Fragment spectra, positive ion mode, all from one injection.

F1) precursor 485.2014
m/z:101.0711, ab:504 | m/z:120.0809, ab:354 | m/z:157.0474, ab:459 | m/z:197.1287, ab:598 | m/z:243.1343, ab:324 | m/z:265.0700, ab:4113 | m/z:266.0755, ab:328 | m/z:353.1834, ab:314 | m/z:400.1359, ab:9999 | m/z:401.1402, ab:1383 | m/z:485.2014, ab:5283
Unknown. Eluted at 204 s.

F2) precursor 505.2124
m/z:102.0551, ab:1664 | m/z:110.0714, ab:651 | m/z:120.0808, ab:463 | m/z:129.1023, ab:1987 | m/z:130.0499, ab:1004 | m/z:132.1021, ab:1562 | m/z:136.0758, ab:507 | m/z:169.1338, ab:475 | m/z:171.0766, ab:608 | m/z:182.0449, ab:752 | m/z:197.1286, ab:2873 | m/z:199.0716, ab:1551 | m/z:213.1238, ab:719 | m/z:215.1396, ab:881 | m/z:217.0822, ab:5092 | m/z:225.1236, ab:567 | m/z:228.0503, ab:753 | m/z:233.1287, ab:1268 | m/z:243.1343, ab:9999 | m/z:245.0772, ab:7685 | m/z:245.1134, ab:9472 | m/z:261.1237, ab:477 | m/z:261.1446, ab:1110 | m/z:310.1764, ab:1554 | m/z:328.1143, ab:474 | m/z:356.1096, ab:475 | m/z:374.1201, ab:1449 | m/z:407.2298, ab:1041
C20H33N4O11+; most likely C20H32N4O11 as [M+H]+. No structure assigned. Likely class: Polypeptides. Estimated probability 0.97. Eluted at 101 s.
Annotated peaks: 102.0551 = C4H8NO2+ | 110.0714 = C5H8N3+ | 120.0808 = C8H10N+ | 129.1023 = C6H13N2O+ | 130.0499 = C5H8NO3+ | 132.1021 = C6H14NO2+ | 136.0758 = C8H10NO+ | 169.1338 = C9H17N2O+ | 171.0766 = C7H11N2O3+ | 182.0449 = C8H8NO4+ | 197.1286 = C10H17N2O2+ | 199.0716 = C8H11N2O4+ | 213.1238 = C10H17N2O3+ | 215.1396 = C10H19N2O3+ | 217.0822 = C8H13N2O5+ | 225.1236 = C11H17N2O3+ | 228.0503 = C9H10NO6+ | 233.1287 = C13H17N2O2+ | 243.1343 = C11H19N2O4+ | 245.0772 = C9H13N2O6+ | 245.1134 = C10H17N2O5+ | 261.1237 = C14H17N2O3+ | 261.1446 = C11H21N2O5+ | 310.1764 = C15H24N3O4+ (loss of C5H9NO7) | 328.1143 = C13H18N3O7+ (loss of C7H15NO4) | 356.1096 = C14H18N3O8+ (loss of C6H15NO3) | 374.1201 = C14H20N3O9+ (loss of C6H13NO2)

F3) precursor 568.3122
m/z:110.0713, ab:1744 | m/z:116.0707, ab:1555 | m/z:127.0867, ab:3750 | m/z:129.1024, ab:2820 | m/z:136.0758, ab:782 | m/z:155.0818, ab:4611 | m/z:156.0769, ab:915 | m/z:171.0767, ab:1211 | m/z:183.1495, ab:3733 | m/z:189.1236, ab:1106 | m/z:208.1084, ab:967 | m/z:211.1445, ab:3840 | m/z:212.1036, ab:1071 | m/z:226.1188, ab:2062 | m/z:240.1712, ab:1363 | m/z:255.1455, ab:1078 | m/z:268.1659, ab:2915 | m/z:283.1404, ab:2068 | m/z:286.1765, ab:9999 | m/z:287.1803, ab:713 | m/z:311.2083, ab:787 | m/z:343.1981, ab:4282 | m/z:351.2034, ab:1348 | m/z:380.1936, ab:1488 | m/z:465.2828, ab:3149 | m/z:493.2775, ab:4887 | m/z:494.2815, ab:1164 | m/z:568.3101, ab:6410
C25H42N7O8+; most likely C25H41N7O8 as [M+H]+. No structure assigned. Likely class: Polypeptides. Estimated probability 0.97. Eluted at 116 s.
Annotated peaks: 110.0713 = C5H8N3+ | 116.0707 = C5H10NO2+ | 127.0867 = C6H11N2O+ | 129.1024 = C6H13N2O+ | 136.0758 = C8H10NO+ | 155.0818 = C7H11N2O2+ | 156.0769 = C6H10N3O2+ | 171.0767 = C7H11N2O3+ | 183.1495 = C10H19N2O+ | 189.1236 = C8H17N2O3+ | 208.1084 = C10H14N3O2+ | 211.1445 = C11H19N2O2+ | 212.1036 = C9H14N3O3+ | 226.1188 = C10H16N3O3+ | 240.1712 = C12H22N3O2+ | 255.1455 = C11H19N4O3+ | 268.1659 = C13H22N3O3+ | 283.1404 = C12H19N4O4+ | 286.1765 = C13H24N3O4+ | 311.2083 = C15H27N4O3+ | 343.1981 = C15H27N4O5+ | 351.2034 = C17H27N4O4+ | 380.1936 = C17H26N5O5+ (loss of C8H16N2O3) | 465.2828 = C22H37N6O5+ (loss of C3H5NO3) | 493.2775 = C23H37N6O6+ (loss of C2H5NO2) | 568.3101 = C25H42N7O8+ (precursor)

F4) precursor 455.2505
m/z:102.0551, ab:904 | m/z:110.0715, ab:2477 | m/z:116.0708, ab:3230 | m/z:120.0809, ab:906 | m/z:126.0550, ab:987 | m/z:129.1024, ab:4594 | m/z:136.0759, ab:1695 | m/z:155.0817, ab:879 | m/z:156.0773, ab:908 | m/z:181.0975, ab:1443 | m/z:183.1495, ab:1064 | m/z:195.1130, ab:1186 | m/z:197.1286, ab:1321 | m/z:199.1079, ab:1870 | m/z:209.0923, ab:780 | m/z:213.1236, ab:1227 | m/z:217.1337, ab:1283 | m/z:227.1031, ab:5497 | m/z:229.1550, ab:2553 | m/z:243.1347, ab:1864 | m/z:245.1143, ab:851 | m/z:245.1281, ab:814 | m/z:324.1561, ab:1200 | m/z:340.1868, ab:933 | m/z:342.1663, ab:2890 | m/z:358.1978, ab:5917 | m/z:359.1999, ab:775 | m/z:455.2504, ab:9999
C21H35N4O7+; most likely C21H34N4O7 as [M+H]+. No structure assigned. Likely class: Polypeptides. Estimated probability 0.99. Eluted at 130 s.
Annotated peaks: 102.0551 = C4H8NO2+ | 110.0715 = C5H8N3+ | 116.0708 = C5H10NO2+ | 120.0809 = C8H10N+ | 126.0550 = C6H8NO2+ | 129.1024 = C6H13N2O+ | 136.0759 = C8H10NO+ | 155.0817 = C7H11N2O2+ | 156.0773 = C6H10N3O2+ | 181.0975 = C9H13N2O2+ | 183.1495 = C10H19N2O+ | 195.1130 = C10H15N2O2+ | 197.1286 = C10H17N2O2+ | 199.1079 = C9H15N2O3+ | 209.0923 = C10H13N2O3+ | 213.1236 = C10H17N2O3+ | 217.1337 = C13H17N2O+ | 227.1031 = C10H15N2O4+ | 229.1550 = C11H21N2O3+ | 243.1347 = C11H19N2O4+ | 245.1143 = C10H17N2O5+ | 245.1281 = C14H17N2O2+ | 324.1561 = C15H22N3O5+ (loss of C6H13NO2) | 340.1868 = C16H26N3O5+ (loss of C5H9NO2) | 342.1663 = C15H24N3O6+ (loss of C6H11NO) | 358.1978 = C16H28N3O6+ (loss of C5H7NO) | 455.2504 = C21H35N4O7+ (precursor)

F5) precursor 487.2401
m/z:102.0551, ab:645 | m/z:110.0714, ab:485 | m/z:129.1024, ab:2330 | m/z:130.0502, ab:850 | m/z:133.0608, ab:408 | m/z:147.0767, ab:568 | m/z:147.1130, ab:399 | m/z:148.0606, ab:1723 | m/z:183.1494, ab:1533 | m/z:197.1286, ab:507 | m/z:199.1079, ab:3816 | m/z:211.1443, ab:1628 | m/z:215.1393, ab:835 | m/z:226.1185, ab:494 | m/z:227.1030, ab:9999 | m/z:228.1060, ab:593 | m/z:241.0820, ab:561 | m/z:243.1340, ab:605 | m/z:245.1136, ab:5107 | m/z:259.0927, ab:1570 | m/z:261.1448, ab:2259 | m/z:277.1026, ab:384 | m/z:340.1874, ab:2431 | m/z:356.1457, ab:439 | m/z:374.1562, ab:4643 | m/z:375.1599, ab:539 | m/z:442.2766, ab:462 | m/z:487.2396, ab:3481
C21H35N4O9+; most likely C21H34N4O9 as [M+H]+. No structure assigned. Likely class: Polypeptides. Estimated probability 0.99. Eluted at 82 s.
Annotated peaks: 102.0551 = C4H8NO2+ | 110.0714 = C5H8N3+ | 129.1024 = C6H13N2O+ | 130.0502 = C5H8NO3+ | 133.0608 = C4H9N2O3+ | 147.0767 = C5H11N2O3+ | 148.0606 = C5H10NO4+ | 183.1494 = C10H19N2O+ | 197.1286 = C10H17N2O2+ | 199.1079 = C9H15N2O3+ | 211.1443 = C11H19N2O2+ | 215.1393 = C10H19N2O3+ | 226.1185 = C10H16N3O3+ | 227.1030 = C10H15N2O4+ | 241.0820 = C10H13N2O5+ | 243.1340 = C11H19N2O4+ | 245.1136 = C10H17N2O5+ | 259.0927 = C10H15N2O6+ | 261.1448 = C11H21N2O5+ | 340.1874 = C16H26N3O5+ (loss of C5H9NO4) | 356.1457 = C15H22N3O7+ (loss of C6H13NO2) | 374.1562 = C15H24N3O8+ (loss of C6H11NO) | 487.2396 = C21H35N4O9+ (precursor)

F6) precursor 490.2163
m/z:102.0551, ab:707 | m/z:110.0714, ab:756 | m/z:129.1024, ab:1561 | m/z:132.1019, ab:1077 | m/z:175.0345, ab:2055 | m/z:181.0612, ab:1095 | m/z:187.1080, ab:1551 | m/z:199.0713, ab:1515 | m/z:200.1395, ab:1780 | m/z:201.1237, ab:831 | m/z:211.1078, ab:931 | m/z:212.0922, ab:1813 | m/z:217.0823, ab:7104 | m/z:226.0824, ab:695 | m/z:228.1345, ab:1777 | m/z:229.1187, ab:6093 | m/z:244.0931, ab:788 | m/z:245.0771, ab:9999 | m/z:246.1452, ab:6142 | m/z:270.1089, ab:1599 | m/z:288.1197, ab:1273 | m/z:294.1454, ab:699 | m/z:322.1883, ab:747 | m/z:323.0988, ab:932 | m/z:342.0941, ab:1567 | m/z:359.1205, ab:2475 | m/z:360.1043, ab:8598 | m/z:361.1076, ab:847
C19H32N5O10+; most likely C19H31N5O10 as [M+H]+. No structure assigned. Estimated probability 0.93. Eluted at 69 s.
Annotated peaks: 102.0551 = C4H8NO2+ | 110.0714 = C5H8N3+ | 129.1024 = C6H13N2O+ | 132.1019 = C6H14NO2+ | 175.0345 = C5H7N2O5+ | 181.0612 = C8H9N2O3+ | 187.1080 = C8H15N2O3+ | 199.0713 = C8H11N2O4+ | 200.1395 = C9H18N3O2+ | 201.1237 = C9H17N2O3+ | 211.1078 = C10H15N2O3+ | 212.0922 = C10H14NO4+ | 217.0823 = C8H13N2O5+ | 226.0824 = C9H12N3O4+ | 228.1345 = C10H18N3O3+ | 229.1187 = C10H17N2O4+ | 244.0931 = C9H14N3O5+ | 245.0771 = C9H13N2O6+ | 246.1452 = C10H20N3O4+ | 270.1089 = C11H16N3O5+ | 288.1197 = C11H18N3O6+ | 294.1454 = C14H20N3O4+ (loss of C5H12N2O6) | 322.1883 = C15H24N5O3+ (loss of C4H8O7) | 323.0988 = C12H19O10+ (loss of C7H13N5) | 342.0941 = C13H16N3O8+ (loss of C6H16N2O2) | 359.1205 = C13H19N4O8+ (loss of C6H13NO2) | 360.1043 = C13H18N3O9+ (loss of C6H14N2O)

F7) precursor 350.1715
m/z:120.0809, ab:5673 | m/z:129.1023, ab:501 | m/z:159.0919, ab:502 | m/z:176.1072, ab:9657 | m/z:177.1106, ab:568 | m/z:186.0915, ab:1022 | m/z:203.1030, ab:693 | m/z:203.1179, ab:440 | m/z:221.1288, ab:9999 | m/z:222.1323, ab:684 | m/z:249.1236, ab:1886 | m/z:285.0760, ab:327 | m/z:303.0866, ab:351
C17H24N3O5+; most likely C17H23N3O5 as [M+H]+. No structure assigned. Estimated probability 0.84. Eluted at 85 s.
Candidates for C17H23N3O5 [M+H]+, with the chance of each: CC=C(NC(=O)C(Cc1ccccc1)NC(=O)C(N)C(C)O)C(=O)O (in silico): 10% | CC=C(NC(=O)C(NC(=O)C(N)Cc1ccccc1)C(C)O)C(=O)O (in silico): 4% | not listed: 86%
Annotated peaks: 120.0809 = C8H10N+ | 129.1023 = C6H13N2O+ | 159.0919 = C10H11N2+ (loss of C7H13NO5) | 176.1072 = C11H14NO+ (loss of C6H10N2O4) | 186.0915 = C12H12NO+ (loss of C5H12N2O4) | 203.1030 = C8H15N2O4+ (loss of C9H9NO) | 203.1179 = C12H15N2O+ (loss of C5H9NO4) | 221.1288 = C12H17N2O2+ (loss of C5H7NO3) | 249.1236 = C13H17N2O3+ (loss of C4H7NO2)

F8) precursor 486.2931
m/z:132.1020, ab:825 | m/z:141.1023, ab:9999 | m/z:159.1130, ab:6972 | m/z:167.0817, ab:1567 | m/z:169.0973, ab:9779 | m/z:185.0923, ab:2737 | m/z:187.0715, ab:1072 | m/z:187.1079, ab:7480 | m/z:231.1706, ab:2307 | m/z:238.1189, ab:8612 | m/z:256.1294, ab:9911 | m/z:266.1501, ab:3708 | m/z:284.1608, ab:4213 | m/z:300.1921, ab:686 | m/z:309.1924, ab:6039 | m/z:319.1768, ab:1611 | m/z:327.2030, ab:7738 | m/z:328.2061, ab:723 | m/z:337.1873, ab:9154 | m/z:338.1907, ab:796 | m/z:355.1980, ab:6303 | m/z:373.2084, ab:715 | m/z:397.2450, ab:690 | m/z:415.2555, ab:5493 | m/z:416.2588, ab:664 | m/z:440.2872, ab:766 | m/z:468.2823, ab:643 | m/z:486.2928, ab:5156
C22H40N5O7+; most likely C22H39N5O7 as [M+H]+. No structure assigned. Estimated probability 0.99. Eluted at 145 s.
Annotated peaks: 132.1020 = C6H14NO2+ | 141.1023 = C7H13N2O+ | 159.1130 = C7H15N2O2+ | 167.0817 = C8H11N2O2+ | 169.0973 = C8H13N2O2+ | 185.0923 = C8H13N2O3+ | 187.0715 = C7H11N2O4+ | 187.1079 = C8H15N2O3+ | 231.1706 = C11H23N2O3+ | 238.1189 = C11H16N3O3+ | 256.1294 = C11H18N3O4+ | 266.1501 = C13H20N3O3+ | 284.1608 = C13H22N3O4+ | 300.1921 = C14H26N3O4+ (loss of C8H14N2O3) | 309.1924 = C15H25N4O3+ (loss of C7H15NO4) | 319.1768 = C18H25NO4+• | 327.2030 = C15H27N4O4+ (loss of C7H13NO3) | 337.1873 = C16H25N4O4+ (loss of C6H15NO3) | 355.1980 = C16H27N4O5+ (loss of C6H13NO2) | 373.2084 = C16H29N4O6+ (loss of C6H11NO) | 397.2450 = C19H33N4O5+ (loss of C3H7NO2) | 415.2555 = C19H35N4O6+ (loss of C3H5NO) | 440.2872 = C21H38N5O5+ (loss of CH2O2) | 468.2823 = C22H38N5O6+ (loss of H2O) | 486.2928 = C22H40N5O7+ (precursor)

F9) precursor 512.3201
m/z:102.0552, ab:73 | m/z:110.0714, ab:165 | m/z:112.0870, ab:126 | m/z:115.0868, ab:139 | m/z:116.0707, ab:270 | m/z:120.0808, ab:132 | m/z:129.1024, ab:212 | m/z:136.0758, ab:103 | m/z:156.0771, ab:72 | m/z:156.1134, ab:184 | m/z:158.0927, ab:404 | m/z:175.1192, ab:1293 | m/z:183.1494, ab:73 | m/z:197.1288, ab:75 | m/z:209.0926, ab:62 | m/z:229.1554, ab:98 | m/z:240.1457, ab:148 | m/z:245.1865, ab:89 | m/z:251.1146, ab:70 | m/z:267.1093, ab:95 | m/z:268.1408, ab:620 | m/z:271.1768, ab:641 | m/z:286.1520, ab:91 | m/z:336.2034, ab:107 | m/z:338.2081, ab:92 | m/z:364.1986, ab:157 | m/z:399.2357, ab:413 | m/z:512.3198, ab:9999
C23H42N7O6+; most likely C23H41N7O6 as [M+H]+. No structure assigned. Likely class: Polypeptides. Estimated probability 0.95. Eluted at 158 s.
Annotated peaks: 102.0552 = C4H8NO2+ | 110.0714 = C5H8N3+ | 112.0870 = C5H10N3+ | 115.0868 = C5H11N2O+ | 116.0707 = C5H10NO2+ | 120.0808 = C8H10N+ | 129.1024 = C6H13N2O+ | 136.0758 = C8H10NO+ | 156.0771 = C6H10N3O2+ | 156.1134 = C7H14N3O+ | 158.0927 = C6H12N3O2+ | 175.1192 = C6H15N4O2+ | 183.1494 = C10H19N2O+ | 197.1288 = C10H17N2O2+ | 209.0926 = C10H13N2O3+ | 229.1554 = C11H21N2O3+ | 240.1457 = C10H18N5O2+ | 245.1865 = C12H25N2O3+ | 251.1146 = C11H15N4O3+ | 267.1093 = C11H15N4O4+ | 268.1408 = C11H18N5O3+ | 271.1768 = C12H23N4O3+ | 286.1520 = C11H20N5O4+ | 336.2034 = C16H26N5O3+ (loss of C7H16N2O3) | 338.2081 = C17H28N3O4+ (loss of C6H14N4O2) | 364.1986 = C17H26N5O4+ (loss of C6H16N2O2) | 399.2357 = C17H31N6O5+ (loss of C6H11NO) | 512.3198 = C23H42N7O6+ (precursor)

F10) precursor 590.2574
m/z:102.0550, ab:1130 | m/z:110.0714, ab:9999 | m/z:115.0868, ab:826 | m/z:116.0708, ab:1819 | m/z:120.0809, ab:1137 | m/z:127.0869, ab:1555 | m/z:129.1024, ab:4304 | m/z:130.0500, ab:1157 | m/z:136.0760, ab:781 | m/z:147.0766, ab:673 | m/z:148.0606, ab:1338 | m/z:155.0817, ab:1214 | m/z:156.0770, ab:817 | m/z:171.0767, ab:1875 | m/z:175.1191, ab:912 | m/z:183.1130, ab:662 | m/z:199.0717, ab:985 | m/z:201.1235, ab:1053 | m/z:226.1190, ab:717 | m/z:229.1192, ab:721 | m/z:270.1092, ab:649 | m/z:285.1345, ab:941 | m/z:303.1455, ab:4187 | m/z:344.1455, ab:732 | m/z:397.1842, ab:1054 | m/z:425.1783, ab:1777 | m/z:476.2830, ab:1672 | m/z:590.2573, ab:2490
C26H36N7O9+; most likely C26H35N7O9 as [M+H]+. No structure assigned. Likely class: Polypeptides. Estimated probability 0.94. Eluted at 124 s.
Candidates for C26H35N7O9 [M+H]+, with the chance of each: CC(NC(=O)C(CO)NC(=O)C(N)CCC(=O)O)C(=O)NC(Cc1cnc[nH]1)C(=O)NC(Cc1ccccc1)C(=O)O (in silico): 21% | not listed: 79%
Annotated peaks: 102.0550 = C4H8NO2+ | 110.0714 = C5H8N3+ | 115.0868 = C5H11N2O+ | 116.0708 = C5H10NO2+ | 120.0809 = C8H10N+ | 127.0869 = C6H11N2O+ | 129.1024 = C6H13N2O+ | 130.0500 = C5H8NO3+ | 136.0760 = C8H10NO+ | 147.0766 = C5H11N2O3+ | 148.0606 = C5H10NO4+ | 155.0817 = C7H11N2O2+ | 156.0770 = C6H10N3O2+ | 171.0767 = C7H11N2O3+ | 175.1191 = C6H15N4O2+ | 183.1130 = C9H15N2O2+ | 199.0717 = C8H11N2O4+ | 201.1235 = C9H17N2O3+ | 226.1190 = C10H16N3O3+ | 303.1455 = C15H19N4O3+ | 397.1842 = C16H25N6O6+ (loss of C10H11NO3) | 425.1783 = C17H25N6O7+ (loss of C9H11NO2) | 590.2573 = C26H36N7O9+ (precursor)

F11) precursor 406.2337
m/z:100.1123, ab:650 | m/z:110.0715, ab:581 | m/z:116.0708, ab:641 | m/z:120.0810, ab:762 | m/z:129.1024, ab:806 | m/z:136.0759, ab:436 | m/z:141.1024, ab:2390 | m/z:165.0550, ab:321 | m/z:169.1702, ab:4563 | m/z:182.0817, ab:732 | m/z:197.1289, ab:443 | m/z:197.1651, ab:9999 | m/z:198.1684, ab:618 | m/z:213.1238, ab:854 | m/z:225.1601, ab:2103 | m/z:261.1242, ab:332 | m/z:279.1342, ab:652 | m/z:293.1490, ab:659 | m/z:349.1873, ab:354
C21H32N3O5+; most likely C21H31N3O5 as [M+H]+. No structure assigned. Estimated probability 0.94. Eluted at 166 s.
Annotated peaks: 100.1123 = C6H14N+ | 110.0715 = C5H8N3+ | 116.0708 = C5H10NO2+ | 120.0810 = C8H10N+ | 129.1024 = C6H13N2O+ | 136.0759 = C8H10NO+ | 141.1024 = C7H13N2O+ | 169.1702 = C10H21N2+ | 182.0817 = C9H12NO3+ | 197.1289 = C10H17N2O2+ | 197.1651 = C11H21N2O+ | 213.1238 = C10H17N2O3+ (loss of C11H15NO2) | 225.1601 = C12H21N2O2+ (loss of C9H11NO3) | 279.1342 = C14H19N2O4+ (loss of C7H13NO) | 293.1490 = C15H21N2O4+ (loss of C6H11NO)

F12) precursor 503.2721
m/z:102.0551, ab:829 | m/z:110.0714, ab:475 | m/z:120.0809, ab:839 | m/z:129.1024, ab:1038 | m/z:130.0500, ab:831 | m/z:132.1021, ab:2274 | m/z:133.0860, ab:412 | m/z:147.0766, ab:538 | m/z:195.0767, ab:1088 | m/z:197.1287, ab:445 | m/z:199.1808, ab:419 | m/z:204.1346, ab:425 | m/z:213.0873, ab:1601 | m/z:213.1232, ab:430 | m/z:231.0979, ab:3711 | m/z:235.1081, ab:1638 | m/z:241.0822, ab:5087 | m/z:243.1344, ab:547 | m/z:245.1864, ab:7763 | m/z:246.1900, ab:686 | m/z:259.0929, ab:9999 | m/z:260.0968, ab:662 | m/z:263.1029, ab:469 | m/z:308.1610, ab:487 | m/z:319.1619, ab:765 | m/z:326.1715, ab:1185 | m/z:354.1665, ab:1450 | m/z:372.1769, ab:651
C22H39N4O9+; most likely C22H38N4O9 as [M+H]+. No structure assigned. Estimated probability 0.99. Eluted at 166 s.
Annotated peaks: 102.0551 = C4H8NO2+ | 110.0714 = C5H8N3+ | 120.0809 = C8H10N+ | 129.1024 = C6H13N2O+ | 130.0500 = C5H8NO3+ | 132.1021 = C6H14NO2+ | 133.0860 = C6H13O3+ | 147.0766 = C5H11N2O3+ | 195.0767 = C9H11N2O3+ | 197.1287 = C10H17N2O2+ | 199.1808 = C11H23N2O+ | 204.1346 = C8H18N3O3+ | 213.0873 = C9H13N2O4+ | 213.1232 = C10H17N2O3+ | 231.0979 = C9H15N2O5+ | 235.1081 = C12H15N2O3+ | 241.0822 = C10H13N2O5+ | 243.1344 = C11H19N2O4+ | 245.1864 = C12H25N2O3+ | 259.0929 = C10H15N2O6+ | 263.1029 = C13H15N2O4+ | 308.1610 = C15H22N3O4+ (loss of C7H17NO5) | 319.1619 = C12H23N4O6+ (loss of C10H16O3) | 326.1715 = C15H24N3O5+ (loss of C7H15NO4) | 354.1665 = C16H24N3O6+ (loss of C6H15NO3) | 372.1769 = C16H26N3O7+ (loss of C6H13NO2)

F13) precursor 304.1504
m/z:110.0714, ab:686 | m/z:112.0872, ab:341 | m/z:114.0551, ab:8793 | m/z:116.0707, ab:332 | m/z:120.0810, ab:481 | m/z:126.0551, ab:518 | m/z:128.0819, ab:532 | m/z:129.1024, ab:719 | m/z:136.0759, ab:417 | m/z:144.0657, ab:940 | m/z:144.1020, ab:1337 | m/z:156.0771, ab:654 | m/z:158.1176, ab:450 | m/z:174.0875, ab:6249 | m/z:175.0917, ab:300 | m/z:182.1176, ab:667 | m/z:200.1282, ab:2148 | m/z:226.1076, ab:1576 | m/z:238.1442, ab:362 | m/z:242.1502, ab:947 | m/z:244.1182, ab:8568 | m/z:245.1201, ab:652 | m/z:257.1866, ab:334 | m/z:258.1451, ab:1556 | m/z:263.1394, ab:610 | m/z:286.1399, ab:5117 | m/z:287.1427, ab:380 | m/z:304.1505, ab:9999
C12H22N3O6+; most likely C12H21N3O6 as [M+H]+. No structure assigned. Estimated probability 0.97. Eluted at 99 s.
Annotated peaks: 110.0714 = C5H8N3+ (loss of C7H14O6) | 114.0551 = C5H8NO2+ (loss of C7H14N2O4) | 120.0810 = C8H10N+ (loss of C4H12N2O6) | 126.0551 = C6H8NO2+ (loss of C6H14N2O4) | 128.0819 = C5H10N3O+ (loss of C7H12O5) | 129.1024 = C6H13N2O+ (loss of C6H9NO5) | 136.0759 = C8H10NO+ (loss of C4H12N2O5) | 144.0657 = C6H10NO3+ (loss of C6H12N2O3) | 144.1020 = C7H14NO2+ (loss of C5H8N2O4) | 156.0771 = C6H10N3O2+ (loss of C6H12O4) | 158.1176 = C8H16NO2+ (loss of C4H6N2O4) | 174.0875 = C6H12N3O3+ (loss of C6H10O3) | 182.1176 = C10H16NO2+ (loss of C2H6N2O4) | 200.1282 = C10H18NO3+ (loss of C2H4N2O3) | 226.1076 = C11H16NO4+ (loss of CH6N2O2) | 242.1502 = C11H20N3O3+ (loss of CH2O3) | 244.1182 = C11H18NO5+ (loss of CH4N2O) | 258.1451 = C11H20N3O4+ (loss of CH2O2) | 286.1399 = C12H20N3O5+ (loss of H2O) | 304.1505 = C12H22N3O6+ (precursor)

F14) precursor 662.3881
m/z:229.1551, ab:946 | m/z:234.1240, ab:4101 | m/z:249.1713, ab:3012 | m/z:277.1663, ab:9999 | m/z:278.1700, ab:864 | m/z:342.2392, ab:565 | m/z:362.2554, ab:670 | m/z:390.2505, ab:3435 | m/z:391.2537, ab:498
No annotation. Eluted at 233 s.

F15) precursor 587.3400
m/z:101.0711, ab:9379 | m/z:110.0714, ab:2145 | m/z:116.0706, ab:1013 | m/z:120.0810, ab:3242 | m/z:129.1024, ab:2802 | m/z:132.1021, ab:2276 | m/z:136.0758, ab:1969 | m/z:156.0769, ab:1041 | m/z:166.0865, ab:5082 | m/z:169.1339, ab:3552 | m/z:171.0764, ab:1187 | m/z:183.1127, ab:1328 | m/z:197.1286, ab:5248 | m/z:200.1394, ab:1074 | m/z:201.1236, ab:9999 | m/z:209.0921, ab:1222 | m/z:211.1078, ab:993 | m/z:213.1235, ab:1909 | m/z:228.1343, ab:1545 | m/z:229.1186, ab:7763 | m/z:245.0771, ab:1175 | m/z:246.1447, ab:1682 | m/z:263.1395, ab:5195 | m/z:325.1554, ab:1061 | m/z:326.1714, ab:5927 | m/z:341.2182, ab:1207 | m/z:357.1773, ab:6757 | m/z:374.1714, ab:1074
C26H47N6O9+; most likely C26H46N6O9 as [M+H]+. No structure assigned. Likely class: Carboxylic acids and derivatives. Estimated probability 0.96. Eluted at 188 s.
Annotated peaks: 101.0711 = C4H9N2O+ | 110.0714 = C5H8N3+ | 116.0706 = C5H10NO2+ | 120.0810 = C8H10N+ | 129.1024 = C6H13N2O+ | 132.1021 = C6H14NO2+ | 136.0758 = C8H10NO+ | 156.0769 = C6H10N3O2+ | 166.0865 = C9H12NO2+ | 169.1339 = C9H17N2O+ | 171.0764 = C7H11N2O3+ | 183.1127 = C9H15N2O2+ | 197.1286 = C10H17N2O2+ | 200.1394 = C9H18N3O2+ | 201.1236 = C9H17N2O3+ | 209.0921 = C10H13N2O3+ | 211.1078 = C10H15N2O3+ | 213.1235 = C10H17N2O3+ | 228.1343 = C10H18N3O3+ | 229.1186 = C10H17N2O4+ | 245.0771 = C9H13N2O6+ | 246.1447 = C10H20N3O4+ | 263.1395 = C14H19N2O3+ | 326.1714 = C15H24N3O5+ | 357.1773 = C15H25N4O6+

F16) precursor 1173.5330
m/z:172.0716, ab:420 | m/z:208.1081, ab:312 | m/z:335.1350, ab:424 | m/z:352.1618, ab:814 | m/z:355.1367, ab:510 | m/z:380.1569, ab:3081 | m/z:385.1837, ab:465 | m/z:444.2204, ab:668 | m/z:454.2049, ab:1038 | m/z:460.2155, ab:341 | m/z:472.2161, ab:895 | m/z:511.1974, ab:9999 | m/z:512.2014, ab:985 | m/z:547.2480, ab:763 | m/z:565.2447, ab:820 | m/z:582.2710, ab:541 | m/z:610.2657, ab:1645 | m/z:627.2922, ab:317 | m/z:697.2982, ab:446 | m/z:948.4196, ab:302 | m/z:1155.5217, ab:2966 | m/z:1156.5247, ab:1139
Not annotated. Eluted at 127 s.

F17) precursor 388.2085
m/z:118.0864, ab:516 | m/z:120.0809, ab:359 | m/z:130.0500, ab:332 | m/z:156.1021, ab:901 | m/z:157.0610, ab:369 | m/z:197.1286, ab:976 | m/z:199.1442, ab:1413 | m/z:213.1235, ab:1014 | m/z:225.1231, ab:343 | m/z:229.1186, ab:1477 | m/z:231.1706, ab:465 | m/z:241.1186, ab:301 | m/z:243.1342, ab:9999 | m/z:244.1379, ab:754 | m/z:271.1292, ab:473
C17H30N3O7+; most likely C17H29N3O7 as [M+H]+. No structure assigned. Estimated probability 0.99. Eluted at 187 s.
Annotated peaks: 118.0864 = C5H12NO2+ | 156.1021 = C8H14NO2+ | 197.1286 = C10H17N2O2+ (loss of C7H13NO5) | 199.1442 = C10H19N2O2+ (loss of C7H11NO5) | 213.1235 = C10H17N2O3+ (loss of C7H13NO4) | 229.1186 = C10H17N2O4+ (loss of C7H13NO3) | 231.1706 = C11H23N2O3+ (loss of C6H7NO4) | 243.1342 = C11H19N2O4+ (loss of C6H11NO3) | 271.1292 = C12H19N2O5+ (loss of C5H11NO2)

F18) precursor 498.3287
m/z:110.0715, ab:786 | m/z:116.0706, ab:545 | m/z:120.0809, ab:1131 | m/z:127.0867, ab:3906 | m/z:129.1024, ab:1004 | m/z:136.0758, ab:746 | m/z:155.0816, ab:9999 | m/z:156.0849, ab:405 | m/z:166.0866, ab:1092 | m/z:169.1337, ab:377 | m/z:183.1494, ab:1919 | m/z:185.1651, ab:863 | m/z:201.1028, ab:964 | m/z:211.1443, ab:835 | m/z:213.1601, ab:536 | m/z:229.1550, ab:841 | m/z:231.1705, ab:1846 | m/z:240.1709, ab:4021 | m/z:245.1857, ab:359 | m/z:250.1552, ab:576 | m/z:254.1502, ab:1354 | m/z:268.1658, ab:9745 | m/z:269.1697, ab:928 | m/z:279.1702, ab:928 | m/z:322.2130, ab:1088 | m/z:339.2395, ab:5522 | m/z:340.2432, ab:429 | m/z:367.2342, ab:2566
C24H44N5O6+; most likely C24H43N5O6 as [M+H]+. No structure assigned. Estimated probability 0.98. Eluted at 189 s.
Annotated peaks: 110.0715 = C5H8N3+ | 116.0706 = C5H10NO2+ | 120.0809 = C8H10N+ | 127.0867 = C6H11N2O+ | 129.1024 = C6H13N2O+ | 136.0758 = C8H10NO+ | 155.0816 = C7H11N2O2+ | 166.0866 = C9H12NO2+ | 183.1494 = C10H19N2O+ | 185.1651 = C10H21N2O+ | 201.1028 = C12H13N2O+ | 211.1443 = C11H19N2O2+ | 213.1601 = C11H21N2O2+ | 229.1550 = C11H21N2O3+ | 231.1705 = C11H23N2O3+ | 240.1709 = C12H22N3O2+ | 250.1552 = C13H20N3O2+ | 254.1502 = C12H20N3O3+ | 268.1658 = C13H22N3O3+ | 279.1702 = C15H23N2O3+ | 322.2130 = C17H28N3O3+ (loss of C7H16N2O3) | 339.2395 = C17H31N4O3+ (loss of C7H13NO3) | 367.2342 = C18H31N4O4+ (loss of C6H13NO2)

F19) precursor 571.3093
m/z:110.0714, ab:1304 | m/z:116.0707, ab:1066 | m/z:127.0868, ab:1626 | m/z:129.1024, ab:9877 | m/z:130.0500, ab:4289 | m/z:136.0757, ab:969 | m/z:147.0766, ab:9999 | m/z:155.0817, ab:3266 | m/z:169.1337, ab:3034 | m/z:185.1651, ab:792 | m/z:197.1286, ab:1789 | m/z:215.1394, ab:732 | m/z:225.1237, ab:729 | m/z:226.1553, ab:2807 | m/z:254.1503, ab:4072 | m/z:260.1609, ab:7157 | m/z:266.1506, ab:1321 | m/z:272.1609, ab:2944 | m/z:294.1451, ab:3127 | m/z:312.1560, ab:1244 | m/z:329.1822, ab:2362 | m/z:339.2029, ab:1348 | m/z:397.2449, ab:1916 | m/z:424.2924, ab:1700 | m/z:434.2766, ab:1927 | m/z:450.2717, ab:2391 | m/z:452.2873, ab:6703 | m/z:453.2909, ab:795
C25H43N6O9+; most likely C25H42N6O9 as [M+H]+. No structure assigned. Estimated probability 0.92. Eluted at 135 s.
Annotated peaks: 110.0714 = C5H8N3+ | 116.0707 = C5H10NO2+ | 127.0868 = C6H11N2O+ | 129.1024 = C6H13N2O+ | 130.0500 = C5H8NO3+ | 136.0757 = C8H10NO+ | 147.0766 = C5H11N2O3+ | 155.0817 = C7H11N2O2+ | 169.1337 = C9H17N2O+ | 185.1651 = C10H21N2O+ | 197.1286 = C10H17N2O2+ | 215.1394 = C10H19N2O3+ | 225.1237 = C11H17N2O3+ | 226.1553 = C11H20N3O2+ | 254.1503 = C12H20N3O3+ | 260.1609 = C11H22N3O4+ | 266.1506 = C13H20N3O3+ | 272.1609 = C12H22N3O4+ | 294.1451 = C14H20N3O4+ | 312.1560 = C14H22N3O5+

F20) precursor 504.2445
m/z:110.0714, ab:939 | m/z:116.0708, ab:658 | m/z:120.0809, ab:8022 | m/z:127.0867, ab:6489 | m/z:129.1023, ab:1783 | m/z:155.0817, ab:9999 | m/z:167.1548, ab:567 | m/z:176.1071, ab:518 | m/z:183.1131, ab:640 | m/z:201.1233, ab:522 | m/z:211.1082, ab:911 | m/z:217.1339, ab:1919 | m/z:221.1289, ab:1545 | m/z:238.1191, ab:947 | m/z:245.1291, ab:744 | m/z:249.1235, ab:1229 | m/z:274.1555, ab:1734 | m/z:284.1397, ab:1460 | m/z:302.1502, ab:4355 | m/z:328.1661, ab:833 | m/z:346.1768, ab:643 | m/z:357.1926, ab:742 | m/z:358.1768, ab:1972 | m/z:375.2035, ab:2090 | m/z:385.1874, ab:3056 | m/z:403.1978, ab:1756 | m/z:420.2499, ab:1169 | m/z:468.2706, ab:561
C24H34N5O7+; most likely C24H33N5O7 as [M+H]+. No structure assigned. Estimated probability 0.93. Eluted at 145 s.
Annotated peaks: 110.0714 = C5H8N3+ | 116.0708 = C5H10NO2+ | 120.0809 = C8H10N+ | 127.0867 = C6H11N2O+ | 129.1023 = C6H13N2O+ | 155.0817 = C7H11N2O2+ | 167.1548 = C10H19N2+ | 176.1071 = C11H14NO+ | 183.1131 = C9H15N2O2+ | 201.1233 = C9H17N2O3+ | 211.1082 = C10H15N2O3+ | 217.1339 = C13H17N2O+ | 221.1289 = C12H17N2O2+ | 238.1191 = C11H16N3O3+ | 245.1291 = C14H17N2O2+ | 249.1235 = C13H17N2O3+ | 274.1555 = C15H20N3O2+ | 284.1397 = C16H18N3O2+ | 302.1502 = C16H20N3O3+ | 328.1661 = C18H22N3O3+ (loss of C6H12N2O4) | 346.1768 = C18H24N3O4+ (loss of C6H10N2O3) | 357.1926 = C19H25N4O3+ (loss of C5H9NO4) | 358.1768 = C19H24N3O4+ (loss of C5H10N2O3) | 375.2035 = C19H27N4O4+ (loss of C5H7NO3) | 385.1874 = C20H25N4O4+ (loss of C4H9NO3) | 403.1978 = C20H27N4O5+ (loss of C4H7NO2) | 420.2499 = C22H34N3O5+ (loss of C2N2O2)

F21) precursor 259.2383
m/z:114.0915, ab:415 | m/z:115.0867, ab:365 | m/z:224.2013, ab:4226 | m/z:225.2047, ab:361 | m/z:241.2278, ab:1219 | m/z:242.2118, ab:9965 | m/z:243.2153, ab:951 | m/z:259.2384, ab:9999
C14H31N2O2+; most likely C14H30N2O2 as [M+H]+. No structure assigned. Likely class: Fatty Acyls. Estimated probability 1.00. Eluted at 221 s.
Candidates for C14H30N2O2 [M+H]+, with the chance of each: 3-hydroxydecanoyl putrescine, CCCCCCCC(O)CC(=O)NCCCCN (in silico): 12% | not listed: 88%
Annotated peaks: 114.0915 = C6H12NO+ (loss of C8H19NO) | 224.2013 = C14H26NO+ (loss of H2O + NH3) | 241.2278 = C14H29N2O+ (loss of H2O) | 242.2118 = C14H28NO2+ (loss of NH3) | 259.2384 = C14H31N2O2+ (precursor)

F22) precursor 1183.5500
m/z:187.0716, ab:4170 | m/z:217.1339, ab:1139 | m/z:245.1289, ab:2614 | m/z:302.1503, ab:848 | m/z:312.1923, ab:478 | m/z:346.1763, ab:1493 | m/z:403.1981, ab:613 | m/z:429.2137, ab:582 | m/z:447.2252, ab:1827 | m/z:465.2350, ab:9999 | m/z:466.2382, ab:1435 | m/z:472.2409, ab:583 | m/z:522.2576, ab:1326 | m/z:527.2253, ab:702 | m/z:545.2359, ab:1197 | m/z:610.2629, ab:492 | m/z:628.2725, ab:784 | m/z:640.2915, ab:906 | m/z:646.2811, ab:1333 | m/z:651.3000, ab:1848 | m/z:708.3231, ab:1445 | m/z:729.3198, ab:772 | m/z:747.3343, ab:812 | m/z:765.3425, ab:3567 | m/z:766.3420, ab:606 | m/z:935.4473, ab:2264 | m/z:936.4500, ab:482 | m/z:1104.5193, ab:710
No annotation. Eluted at 193 s.

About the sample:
Organism or sample type: Variovorax sp. YR266
MS platform: Q Exactive
Run details: material: culture supernatant; medium: R2A; strain: Variovorax sp. YR266; method: C18 reverse phase, positive mode, Q Exactive; extract: methanol-water (1:1)
Study: Populus trees 153 microbial isolates
Tags: Populus tree, Plant-microbiome
